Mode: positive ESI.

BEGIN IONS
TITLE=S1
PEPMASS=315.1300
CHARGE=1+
112.0870 68 C5H10N3+
114.0551 4 C5H8NO2+
114.1027 38 C5H12N3+
122.0965 8 C8H12N+ (C4H7N3O6 lost)
132.0809 5 C9H10N+ (C3H9N3O6 lost)
140.0820 4
140.1071 4
149.1075 12 C9H13N2+ (C3H6N2O6 lost)
150.0915 21 C9H12NO+ (C3H7N3O5 lost)
164.1184 4 C9H14N3+ (C3H5NO6 lost)
167.1181 12 C9H15N2O+ (C3H4N2O5 lost)
168.1021 100 C9H14NO2+ (C3H5N3O4 lost)
169.1054 7
192.1133 10 C10H14N3O+ (C2H5NO5 lost)
193.0974 9 C10H13N2O2+ (C2H6N2O4 lost)
209.1399 24 C10H17N4O+ (C2H2O5 lost)
210.1239 16 C10H16N3O2+ (C2H3NO4 lost)
211.1079 7 C10H15N2O3+ (C2H4N2O3 lost)
212.0919 16 C10H14NO4+ (C2H5N3O2 lost)
227.1505 25 C10H19N4O2+ (C2O4 lost)
271.1403 8 C11H19N4O4+ (CO2 lost)
315.1302 43 precursor
END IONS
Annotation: Formula C12H18N4O6 ([M+H]+), rings plus double bonds: 6. No structure assigned. It comes off at 36 s.

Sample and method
Organism: Bradyrhizobium sp. CF659
Acquired on: Q Exactive
Medium: R2A
Material: culture supernatant
Strain: Bradyrhizobium sp. CF659
Extract: methanol-water (1:1)
Method: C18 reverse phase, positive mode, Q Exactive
Title: Populus trees 153 microbial isolates
Tags: Populus tree, Plant-microbiome
